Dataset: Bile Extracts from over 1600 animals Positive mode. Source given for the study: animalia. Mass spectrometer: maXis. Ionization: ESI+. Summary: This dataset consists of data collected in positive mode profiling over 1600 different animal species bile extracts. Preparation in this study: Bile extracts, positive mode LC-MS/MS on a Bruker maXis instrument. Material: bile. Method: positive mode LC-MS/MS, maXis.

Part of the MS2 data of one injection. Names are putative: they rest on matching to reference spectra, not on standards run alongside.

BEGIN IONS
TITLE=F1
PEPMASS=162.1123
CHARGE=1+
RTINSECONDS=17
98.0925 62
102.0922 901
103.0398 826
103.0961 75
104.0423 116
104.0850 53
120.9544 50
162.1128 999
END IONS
Ion formula C7H16NO3+; adduct and structure open.
Peak formulas, by exact mass: m/z 102.0922 C5H12NO+; m/z 103.0398 C4H7O3+; m/z 162.1128 precursor

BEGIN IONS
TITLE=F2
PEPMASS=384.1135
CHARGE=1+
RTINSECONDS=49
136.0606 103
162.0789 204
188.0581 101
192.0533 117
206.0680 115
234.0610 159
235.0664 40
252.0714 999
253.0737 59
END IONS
[M+H]+, C14H17N5O8, O=C(O)CC(Nc1ncnc2c1ncn2C1OC(CO)C(O)C1O)C(=O)O, S-N6-succinyladenosine [level 2].
Peak formulas, by exact mass: m/z 162.0789 C9H10N2O+•; m/z 188.0581 C10H8N2O2+•; m/z 192.0533 C9H8N2O3+•

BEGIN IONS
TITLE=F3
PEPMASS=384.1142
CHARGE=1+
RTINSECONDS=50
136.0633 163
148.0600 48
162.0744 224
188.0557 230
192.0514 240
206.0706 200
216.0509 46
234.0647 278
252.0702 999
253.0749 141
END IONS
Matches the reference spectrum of S-N6-succinyladenosine. Formula C14H17N5O8, ion [M+H]+, structure O1C(CO)C(O)C(O)C1n1cnc2c(NC(CC(=O)O)C(=O)O)ncnc21.
Peak formulas, by exact mass: m/z 136.0633 C7H8N2O+•; m/z 148.0600 C5H10NO4+; m/z 192.0514 C7H6N5O2+; m/z 206.0706 C13H8N3+; m/z 234.0647 C11H10N2O4+•

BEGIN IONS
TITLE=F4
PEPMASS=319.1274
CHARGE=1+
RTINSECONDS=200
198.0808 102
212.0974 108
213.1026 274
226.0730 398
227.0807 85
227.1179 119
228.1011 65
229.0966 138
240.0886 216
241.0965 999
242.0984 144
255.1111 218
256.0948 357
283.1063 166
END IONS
Ion C16H19N2O5+, likely [M+H]+ of C16H18N2O5; structure open.
Peak formulas, by exact mass: m/z 213.1026 C13H13N2O+; m/z 226.0730 C13H10N2O2+•; m/z 227.0807 C13H11N2O2+; m/z 227.1179 C14H15N2O+; m/z 228.1011 C14H14NO2+; m/z 229.0966 C13H13N2O2+; m/z 240.0886 C14H12N2O2+•; m/z 241.0965 C14H13N2O2+; m/z 255.1111 C15H15N2O2+; m/z 256.0948 C15H14NO3+; m/z 283.1063 C16H15N2O3+
Ranked candidates for C16H18N2O5 [M+H]+: C=CC1=C(C)C(O)(C=C2NC(=O)C(CCC(=O)O)=C2C)NC1=O (0.10); C=CC1=C(C)C(=O)NC1(O)C=C1NC(=O)C(CCC(=O)O)=C1C (0.08); C=CC1=C(C)C(=O)NC1=CC1(O)NC(=O)C(CCC(=O)O)=C1C (0.05); something else (0.77)

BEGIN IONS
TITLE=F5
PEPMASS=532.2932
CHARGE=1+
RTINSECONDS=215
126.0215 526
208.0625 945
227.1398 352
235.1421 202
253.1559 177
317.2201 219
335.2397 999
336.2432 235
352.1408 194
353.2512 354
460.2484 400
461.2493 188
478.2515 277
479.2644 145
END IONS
Ion formula C26H46NO8S+; adduct and structure open.
Peak formulas, by exact mass: m/z 126.0215 C2H8NO3S+; m/z 208.0625 C7H14NO4S+; m/z 352.1408 C14H26NO7S+; m/z 460.2484 C26H38NO4S+; m/z 479.2644 C23H43O8S+

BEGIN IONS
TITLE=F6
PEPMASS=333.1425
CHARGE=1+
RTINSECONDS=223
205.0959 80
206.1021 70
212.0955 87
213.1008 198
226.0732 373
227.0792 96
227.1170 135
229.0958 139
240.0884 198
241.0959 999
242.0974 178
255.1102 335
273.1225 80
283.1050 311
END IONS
Ion C17H21N2O5+, likely [M+H]+ of C17H20N2O5; structure open.
Peak formulas, by exact mass: m/z 205.0959 C11H13N2O2+; m/z 206.1021 C8H16NO5+; m/z 213.1008 C13H13N2O+; m/z 226.0732 C13H10N2O2+•; m/z 227.1170 C14H15N2O+; m/z 229.0958 C13H13N2O2+; m/z 240.0884 C14H12N2O2+•; m/z 241.0959 C14H13N2O2+; m/z 273.1225 C15H17N2O3+; m/z 283.1050 C16H15N2O3+

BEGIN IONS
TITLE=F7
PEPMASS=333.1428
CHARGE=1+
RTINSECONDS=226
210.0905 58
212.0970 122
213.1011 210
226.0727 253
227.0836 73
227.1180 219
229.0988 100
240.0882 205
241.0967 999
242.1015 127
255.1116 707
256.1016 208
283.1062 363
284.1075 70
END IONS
Ion C17H21N2O5+, likely [M+H]+ of C17H20N2O5; structure open.
Peak formulas, by exact mass: m/z 210.0905 C14H12NO+; m/z 213.1011 C13H13N2O+; m/z 226.0727 C13H10N2O2+•; m/z 227.1180 C14H15N2O+; m/z 240.0882 C14H12N2O2+•; m/z 241.0967 C14H13N2O2+; m/z 255.1116 C15H15N2O2+; m/z 283.1062 C16H15N2O3+

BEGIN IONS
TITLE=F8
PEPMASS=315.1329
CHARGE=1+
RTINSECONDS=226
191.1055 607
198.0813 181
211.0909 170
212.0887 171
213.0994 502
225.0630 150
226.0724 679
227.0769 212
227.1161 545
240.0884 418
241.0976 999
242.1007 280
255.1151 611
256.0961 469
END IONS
Ion C17H19N2O4+, likely [M+H]+ of C17H18N2O4; structure open.
Peak formulas, by exact mass: m/z 191.1055 C12H15O2+; m/z 213.0994 C10H15NO4+•; m/z 226.0724 C13H10N2O2+•; m/z 227.1161 C14H15N2O+; m/z 240.0884 C14H12N2O2+•; m/z 241.0976 C14H13N2O2+; m/z 256.0961 C15H14NO3+
Ranked candidates for C17H18N2O4 [M+H]+: DMCM, CCc1c(C(=O)OC)ncc2[nH]c3cc(OC)c(OC)cc3c12 (0.11); something else (0.89)

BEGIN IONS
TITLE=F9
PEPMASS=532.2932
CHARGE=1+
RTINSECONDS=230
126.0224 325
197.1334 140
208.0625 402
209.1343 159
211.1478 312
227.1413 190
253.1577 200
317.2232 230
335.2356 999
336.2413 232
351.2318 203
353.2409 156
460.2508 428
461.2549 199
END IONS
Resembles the [M+H]+ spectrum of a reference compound (CC(CCC(=O)NCCS(=O)(=O)O)C1CCC2C3C(O)CC4CC(=O)CCC4(C)C3CC(O)C12C, m/z 514.2833); the precursor differs by +H2O. That gives C26H46NO8S+. Reads as water added: a hydrated form, or a less dehydrated ion of the same compound. The formula is firmer than the structure.
Peak formulas, by exact mass: m/z 126.0224 C2H8NO3S+; m/z 197.1334 C15H17+; m/z 208.0625 C7H14NO4S+; m/z 209.1343 C13H21S+; m/z 211.1478 C16H19+; m/z 227.1413 C16H19O+; m/z 253.1577 C18H21O+; m/z 317.2232 C24H29+; m/z 335.2356 C24H31O+; m/z 460.2508 C26H38NO4S+

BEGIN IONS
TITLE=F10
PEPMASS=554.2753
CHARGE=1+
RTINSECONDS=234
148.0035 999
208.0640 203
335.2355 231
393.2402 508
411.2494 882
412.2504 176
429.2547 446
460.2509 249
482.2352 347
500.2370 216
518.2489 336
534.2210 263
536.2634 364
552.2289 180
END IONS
Level 3: related to the [M+Na]+ ion of Taurocholic acid, CC(CCC(O)=NCCS(=O)(=O)O)C1CCC2C3C(O)CC4CC(O)CCC4(C)C3CC(O)C12C, with +O (+15.9949 Da). Formula C26H45NO8S, [M+Na]+. The scaffold is a hypothesis.
Peak formulas, by exact mass: m/z 208.0640 C7H14NO4S+; m/z 429.2547 C22H39NO5S+•; m/z 536.2634 C26H43NNaO7S+

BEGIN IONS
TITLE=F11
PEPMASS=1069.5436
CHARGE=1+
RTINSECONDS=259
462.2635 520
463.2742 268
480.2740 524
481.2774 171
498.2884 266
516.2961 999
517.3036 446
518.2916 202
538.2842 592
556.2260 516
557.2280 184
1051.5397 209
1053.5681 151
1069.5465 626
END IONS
Ion formula C52H90KN2O14S2+; adduct and structure open. Another ion of the same compound would help confirm this.
Peak formulas, by exact mass: m/z 1051.5397 C52H88KN2O13S2+; m/z 1069.5465 precursor

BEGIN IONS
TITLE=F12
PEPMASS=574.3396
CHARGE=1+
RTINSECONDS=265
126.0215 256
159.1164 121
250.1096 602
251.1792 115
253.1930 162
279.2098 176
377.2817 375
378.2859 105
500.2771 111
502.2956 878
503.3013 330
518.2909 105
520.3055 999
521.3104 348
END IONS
Ion C29H52NO8S+, likely [M+H]+ of C29H51NO8S; structure open. Class: Steroids and steroid derivatives.
Peak formulas, by exact mass: m/z 126.0215 C2H8NO3S+; m/z 159.1164 C12H15+; m/z 250.1096 C10H20NO4S+; m/z 251.1792 C19H23+; m/z 253.1930 C19H25+; m/z 279.2098 C21H27+; m/z 377.2817 C27H37O+; m/z 500.2771 C26H44O7S+•; m/z 502.2956 C29H44NO4S+; m/z 520.3055 C29H46NO5S+

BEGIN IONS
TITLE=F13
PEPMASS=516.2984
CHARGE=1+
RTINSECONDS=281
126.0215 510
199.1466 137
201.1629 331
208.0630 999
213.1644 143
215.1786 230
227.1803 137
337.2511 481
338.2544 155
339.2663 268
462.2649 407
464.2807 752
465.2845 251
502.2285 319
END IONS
C26H45NO7S, [M+H]+: Taurocholic acid or an isomer (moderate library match). CC(CCC(O)=NCCS(=O)(=O)O)C1CCC2C3C(O)CC4CC(O)CCC4(C)C3CC(O)C12C The isomer CC(CCC(=O)NCCS(=O)(=O)O)C1C(O)CC2C3C(O)CC4CC(O)CCC4(C)C3CCC21C fits about as well. Class: Steroids and steroid derivatives.
Peak formulas, by exact mass: m/z 126.0215 C2H8NO3S+; m/z 199.1466 C15H19+; m/z 201.1629 C15H21+; m/z 208.0630 C7H14NO4S+; m/z 213.1644 C16H21+; m/z 227.1803 C17H23+; m/z 337.2511 C24H33O+; m/z 462.2649 C26H40NO4S+

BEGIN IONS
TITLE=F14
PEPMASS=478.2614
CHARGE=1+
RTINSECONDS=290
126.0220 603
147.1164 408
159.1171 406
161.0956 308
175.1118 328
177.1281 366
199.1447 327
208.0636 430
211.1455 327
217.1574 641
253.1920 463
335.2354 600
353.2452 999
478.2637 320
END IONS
Ion C26H40NO5S+, likely [M+H]+ of C26H39NO5S; structure open. Class: Steroids and steroid derivatives.
Peak formulas, by exact mass: m/z 126.0220 C2H8NO3S+; m/z 147.1164 C11H15+; m/z 159.1171 C12H15+; m/z 161.0956 C11H13O+; m/z 175.1118 C12H15O+; m/z 177.1281 C12H17O+; m/z 208.0636 C7H14NO4S+; m/z 217.1574 C15H21O+; m/z 335.2354 C24H31O+; m/z 353.2452 C24H33O2+; m/z 478.2637 precursor
Ranked candidates: CC(CCC(=O)NCCS(=O)(=O)O)C1CCC2C3C=CC4=CC(=O)CCC4(C)C3CCC12C as [M+H]+ (in silico) (0.17); CC(CCC(=O)NCCS(=O)(=O)O)C1CCC2C3C(O)CC4=CC(=O)CCC4(C)C3CCC12C as [M+H-H2O]+ (0.06); something else (0.77)

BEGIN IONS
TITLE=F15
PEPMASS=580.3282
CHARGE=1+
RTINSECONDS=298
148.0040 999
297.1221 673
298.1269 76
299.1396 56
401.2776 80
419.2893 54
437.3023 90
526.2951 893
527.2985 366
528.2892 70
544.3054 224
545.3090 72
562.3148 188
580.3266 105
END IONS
Ion C29H51NNaO7S+, likely [M+Na]+ of C29H51NO7S; structure open. Class: Steroids and steroid derivatives.
Peak formulas, by exact mass: m/z 148.0040 C2H7NNaO3S+; m/z 562.3148 C29H49NNaO6S+; m/z 580.3266 precursor
Ranked candidates for C29H51NO7S [M+Na]+: CC(CCCC(C)C1CCC2C3C(O)CC4CC(O)CC(O)C4(C)C3CCC12C)C(=O)NCCS(=O)(=O)O (0.06); CC(CCCC(C)C1CCC2C3C(O)CC4CC(O)CCC4(C)C3CC(O)C12C)C(=O)NCCS(=O)(=O)O (0.04); something else (0.90)

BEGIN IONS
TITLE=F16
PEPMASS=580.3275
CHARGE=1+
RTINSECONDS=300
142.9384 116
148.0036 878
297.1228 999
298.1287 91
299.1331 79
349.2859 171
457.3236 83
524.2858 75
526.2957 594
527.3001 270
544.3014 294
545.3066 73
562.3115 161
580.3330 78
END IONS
Ion C29H51NNaO7S+, likely [M+Na]+ of C29H51NO7S; structure open. Class: Steroids and steroid derivatives.
Peak formulas, by exact mass: m/z 562.3115 C29H49NNaO6S+; m/z 580.3330 precursor
Ranked candidates for C29H51NO7S [M+Na]+: CC(CCCC(C)C1CCC2C3C(O)CC4CC(O)CC(O)C4(C)C3CCC12C)C(=O)NCCS(=O)(=O)O (0.06); CC(CCCC(C)C1CCC2C3C(O)CC4CC(O)CCC4(C)C3CC(O)C12C)C(=O)NCCS(=O)(=O)O (0.04); something else (0.90)

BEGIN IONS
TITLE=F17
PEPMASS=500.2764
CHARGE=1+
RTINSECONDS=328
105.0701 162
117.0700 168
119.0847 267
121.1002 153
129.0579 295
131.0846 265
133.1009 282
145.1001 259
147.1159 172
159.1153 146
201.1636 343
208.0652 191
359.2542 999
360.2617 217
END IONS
[M+H]+ of LPE 20:5, C25H42NO7P (rule-based lipid annotation).
Peak formulas, by exact mass: m/z 105.0701 C8H9+; m/z 117.0700 C9H9+; m/z 119.0847 C9H11+; m/z 121.1002 C9H13+; m/z 129.0579 C9H7N+•; m/z 131.0846 C10H11+; m/z 133.1009 C10H13+; m/z 145.1001 C11H13+; m/z 147.1159 C11H15+; m/z 159.1153 C12H15+; m/z 201.1636 C15H21+

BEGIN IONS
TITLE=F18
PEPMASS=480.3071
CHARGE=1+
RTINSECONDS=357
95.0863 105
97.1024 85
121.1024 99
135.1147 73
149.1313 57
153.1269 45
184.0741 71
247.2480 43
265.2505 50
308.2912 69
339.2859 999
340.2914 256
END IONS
Ion formula C23H47NO7P+; adduct and structure open. Class: Glycerophospholipids.
Peak formulas, by exact mass: m/z 95.0863 C7H11+; m/z 149.1313 C11H17+; m/z 153.1269 C10H17O+; m/z 265.2505 C18H33O+; m/z 339.2859 C21H39O3+

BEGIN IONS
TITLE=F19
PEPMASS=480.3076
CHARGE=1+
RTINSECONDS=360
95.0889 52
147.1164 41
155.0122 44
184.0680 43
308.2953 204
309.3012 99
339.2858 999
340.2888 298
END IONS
[M+H]+ of LPE 18:1, C23H46NO7P (rule-based lipid annotation).
Peak formulas, by exact mass: m/z 147.1164 C11H15+; m/z 308.2953 C20H38NO+

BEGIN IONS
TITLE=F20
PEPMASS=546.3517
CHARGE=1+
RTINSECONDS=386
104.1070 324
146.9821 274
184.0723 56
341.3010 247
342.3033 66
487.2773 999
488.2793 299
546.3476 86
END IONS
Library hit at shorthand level: LPC 18:0 | C26H54NO7P | [M+Na]+. (lysophosphatidylcholine).
Peak formulas, by exact mass: m/z 104.1070 C5H14NO+; m/z 146.9821 C2H5NaO4P+; m/z 487.2773 C23H45NaO7P+; m/z 546.3476 precursor
